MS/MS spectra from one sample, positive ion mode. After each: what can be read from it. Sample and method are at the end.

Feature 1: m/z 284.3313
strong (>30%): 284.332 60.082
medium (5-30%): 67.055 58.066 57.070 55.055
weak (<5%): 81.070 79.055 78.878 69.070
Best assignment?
Ion C19H42N+, likely [M]+ of C19H42N; structure open. Estimated probability 0.96. RT 1497 s.
Annotated peaks: m/z 55.055 C4H7+; m/z 57.070 C4H9+; m/z 58.066 C3H8N+; m/z 60.082 C3H10N+; m/z 69.070 C5H9+; m/z 284.332 C19H42N+ precursor
Possible structures for C19H42N [M]+ (probability): 17% cetrimonium, CCCCCCCCCCCCCCCC[N+](C)(C)C; 83% none of these

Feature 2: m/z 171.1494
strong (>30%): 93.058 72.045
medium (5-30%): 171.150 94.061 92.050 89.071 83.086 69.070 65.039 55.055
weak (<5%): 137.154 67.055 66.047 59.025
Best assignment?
Ion C9H19N2O+, likely [M+H]+ of C9H18N2O; structure open. Estimated probability 0.95. RT 1528 s.
Annotated peaks: m/z 55.055 C4H7+ (loss of C5H12N2O); m/z 65.039 C5H5+ (loss of C4H14N2O); m/z 67.055 C5H7+ (loss of C4H12N2O); m/z 69.070 C5H9+ (loss of C4H10N2O); m/z 72.045 C3H6NO+ (loss of C6H13N); m/z 83.086 C6H11+ (loss of C3H8N2O); m/z 89.071 C3H9N2O+ (loss of C6H10); m/z 92.050 C6H6N+ (loss of C3H13NO); m/z 93.058 C6H7N+•; m/z 171.150 C9H19N2O+ precursor
Possible structures for C9H18N2O [M+H]+ (probability): 48% 3-Cyclohexyl-1,1-dimethylurea, CN(C)C(=O)NC1CCCCC1; 52% none of these

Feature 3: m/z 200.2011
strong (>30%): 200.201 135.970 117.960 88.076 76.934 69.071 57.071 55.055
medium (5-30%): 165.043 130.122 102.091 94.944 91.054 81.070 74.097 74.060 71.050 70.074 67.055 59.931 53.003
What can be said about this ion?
Ion C12H26NO+, likely [M+H]+ of C12H25NO; structure open. Estimated probability 0.91. RT 1506 s.
Annotated peaks: m/z 55.055 C4H7+ (loss of C8H19NO); m/z 57.071 C4H9+ (loss of C8H17NO); m/z 67.055 C5H7+ (loss of C7H19NO); m/z 69.071 C5H9+ (loss of C7H17NO); m/z 71.050 C4H7O+ (loss of C8H19N); m/z 74.060 C3H8NO+ (loss of C9H18); m/z 74.097 C4H12N+ (loss of C8H14O); m/z 81.070 C6H9+ (loss of C6H17NO); m/z 88.076 C4H10NO+ (loss of C8H16); m/z 102.091 C5H12NO+ (loss of C7H14); m/z 130.122 C7H16NO+ (loss of C5H10); m/z 200.201 C12H26NO+ precursor
Possible structures for C12H25NO [M+H]+ (probability): 30% Dodecanamide, CCCCCCCCCCCC(N)=O; 70% none of these

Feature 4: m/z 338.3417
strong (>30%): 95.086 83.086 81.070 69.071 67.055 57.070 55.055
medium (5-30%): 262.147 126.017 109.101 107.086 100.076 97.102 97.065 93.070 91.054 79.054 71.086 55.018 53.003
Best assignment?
Ion C22H44NO+, likely [M+H]+ of C22H43NO; structure open. Likely class: Fatty Acyls. Estimated probability 0.94. RT 1521 s.
Annotated peaks: m/z 53.003 C3HO+; m/z 55.018 C3H3O+; m/z 55.055 C4H7+; m/z 57.070 C4H9+; m/z 67.055 C5H7+; m/z 69.071 C5H9+; m/z 71.086 C5H11+; m/z 79.054 C6H7+; m/z 81.070 C6H9+; m/z 83.086 C6H11+; m/z 91.054 C7H7+; m/z 93.070 C7H9+; m/z 95.086 C7H11+; m/z 97.065 C6H9O+; m/z 97.102 C7H13+; m/z 100.076 C5H10NO+; m/z 107.086 C8H11+; m/z 109.101 C8H13+

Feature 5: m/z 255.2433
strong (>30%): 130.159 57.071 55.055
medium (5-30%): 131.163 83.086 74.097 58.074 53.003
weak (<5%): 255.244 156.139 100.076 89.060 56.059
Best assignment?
Ion C15H31N2O+, likely [M+H]+ of C15H30N2O; structure open. Estimated probability 0.99. RT 1532 s.
Annotated peaks: m/z 53.003 C3HO+; m/z 55.055 C4H7+; m/z 57.071 C4H9+ (loss of C11H22N2O); m/z 74.097 C4H12N+ (loss of C11H19NO); m/z 83.086 C6H11+ (loss of C9H20N2O); m/z 130.159 C8H20N+ (loss of C7H11NO); m/z 255.244 C15H31N2O+ precursor
Possible structures for C15H30N2O [M+H]+ (probability): 34% 1,1-dibutyl-3-cyclohexylurea, CCCCN(CCCC)C(=O)NC1CCCCC1; 66% none of these

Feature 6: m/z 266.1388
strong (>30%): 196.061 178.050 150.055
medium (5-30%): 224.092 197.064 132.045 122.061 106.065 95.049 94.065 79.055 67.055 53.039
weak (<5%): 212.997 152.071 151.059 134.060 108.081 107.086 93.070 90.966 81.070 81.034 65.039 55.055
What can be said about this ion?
Composition C14H20NO4+; not identified further. Estimated probability 1.00. RT 1496 s.
Annotated peaks: m/z 53.039 C4H5+; m/z 67.055 C5H7+ (loss of C9H13NO4); m/z 79.055 C6H7+ (loss of C8H13NO4); m/z 94.065 C6H8N+ (loss of C8H12O4); m/z 95.049 C6H7O+ (loss of C8H13NO3); m/z 106.065 C7H8N+ (loss of C7H12O4); m/z 122.061 C7H8NO+ (loss of C7H12O3); m/z 132.045 C8H6NO+ (loss of C6H14O3); m/z 150.055 C8H8NO2+ (loss of C6H12O2); m/z 152.071 C8H10NO2+ (loss of C6H10O2); m/z 178.050 C9H8NO3+ (loss of C5H12O); m/z 196.061 C9H10NO4+ (loss of C5H10); m/z 224.092 C11H14NO4+ (loss of C3H6)

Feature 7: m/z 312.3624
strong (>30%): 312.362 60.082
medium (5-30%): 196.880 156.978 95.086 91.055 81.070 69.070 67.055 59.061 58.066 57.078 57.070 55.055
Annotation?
Composition C21H46N+; not identified further. Estimated probability 0.99. RT 1534 s.
Annotated peaks: m/z 55.055 C4H7+; m/z 57.070 C4H9+; m/z 58.066 C3H8N+; m/z 60.082 C3H10N+; m/z 69.070 C5H9+; m/z 312.362 C21H46N+ precursor
Possible structures for C21H46N [M]+ (probability): 33% trimethyl(octadecyl)azanium, CCCCCCCCCCCCCCCCCC[N+](C)(C)C; 67% none of these

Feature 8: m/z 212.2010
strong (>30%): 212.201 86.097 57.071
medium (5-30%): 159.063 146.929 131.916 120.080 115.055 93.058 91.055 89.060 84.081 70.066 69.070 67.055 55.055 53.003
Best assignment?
Composition C13H26NO+; not identified further. Estimated probability 0.99. RT 1513 s.
Annotated peaks: m/z 53.003 C3HO+ (loss of C10H25N); m/z 55.055 C4H7+ (loss of C9H19NO); m/z 57.071 C4H9+ (loss of C9H17NO); m/z 67.055 C5H7+ (loss of C8H19NO); m/z 69.070 C5H9+ (loss of C8H17NO); m/z 70.066 C4H8N+ (loss of C9H18O); m/z 84.081 C5H10N+ (loss of C8H16O); m/z 86.097 C5H12N+ (loss of C8H14O); m/z 91.055 C7H7+ (loss of C6H19NO); m/z 212.201 C13H26NO+ precursor
Possible structures (probability): 8% 1-piperidin-1-yloctan-1-one, CCCCCCCC(=O)N1CCCCC1 as [M+H]+; 4% 5-aminopentyl octanoate, CCCCCCCC(=O)OCCCCCN as [M+H-H2O]+; 88% none of these

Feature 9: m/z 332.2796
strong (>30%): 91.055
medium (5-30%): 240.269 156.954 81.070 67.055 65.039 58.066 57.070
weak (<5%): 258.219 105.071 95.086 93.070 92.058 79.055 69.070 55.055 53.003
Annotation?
Composition C18H38NO4+; not identified further. Estimated probability 0.99. RT 1493 s.
Annotated peaks: m/z 55.055 C4H7+; m/z 57.070 C4H9+; m/z 65.039 C5H5+; m/z 67.055 C5H7+; m/z 81.070 C6H9+; m/z 91.055 C7H7+; m/z 240.269 C16H34N+ (loss of C2H4O4)

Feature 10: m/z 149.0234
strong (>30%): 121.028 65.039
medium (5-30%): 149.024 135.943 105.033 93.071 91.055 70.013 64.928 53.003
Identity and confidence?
Composition C8H5O3+; not identified further. Estimated probability 1.00. RT 1495 s.
Annotated peaks: m/z 53.003 C3HO+ (loss of C5H4O2); m/z 65.039 C5H5+ (loss of C3O3); m/z 121.028 C7H5O2+ (loss of CO); m/z 149.024 C8H5O3+ precursor

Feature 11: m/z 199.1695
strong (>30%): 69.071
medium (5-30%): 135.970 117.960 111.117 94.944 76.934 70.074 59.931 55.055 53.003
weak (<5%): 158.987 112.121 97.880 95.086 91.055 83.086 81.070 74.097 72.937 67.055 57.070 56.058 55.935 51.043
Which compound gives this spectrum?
Composition C12H23O2+; not identified further. Estimated probability 1.00. RT 1490 s.
Annotated peaks: m/z 53.003 C3HO+ (loss of C9H22O); m/z 55.055 C4H7+ (loss of C8H16O2); m/z 69.071 C5H9+ (loss of C7H14O2); m/z 111.117 C8H15+ (loss of C4H8O2)

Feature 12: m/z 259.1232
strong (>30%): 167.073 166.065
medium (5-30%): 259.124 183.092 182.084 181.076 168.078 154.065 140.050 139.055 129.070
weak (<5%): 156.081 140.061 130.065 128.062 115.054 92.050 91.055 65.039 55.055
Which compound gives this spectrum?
Ion C18H15N2+, likely [M+H]+ of C18H14N2; structure open. Estimated probability 0.95. RT 1527 s.
Annotated peaks: m/z 129.070 C10H9+ (loss of C8H6N2); m/z 139.055 C11H7+ (loss of C7H8N2); m/z 140.050 C10H6N+ (loss of C8H9N); m/z 154.065 C11H8N+ (loss of C7H7N); m/z 166.065 C12H8N+ (loss of C6H7N); m/z 167.073 C12H9N+•; m/z 181.076 C12H9N2+ (loss of C6H6); m/z 183.092 C12H11N2+ (loss of C6H4); m/z 259.124 C18H15N2+ precursor
Possible structures for C18H14N2 [M+H]+ (probability): 39% N-phenylcarbazol-9-amine, c1ccc(Nn2c3ccccc3c3ccccc32)cc1; 61% none of these

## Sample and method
Instrument: Thermo-Fisher Q-Orbitrap MS/MS
Preparation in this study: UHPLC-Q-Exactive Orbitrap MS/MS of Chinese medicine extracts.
Title: B metadata-massive datasets upload-2021-11-1
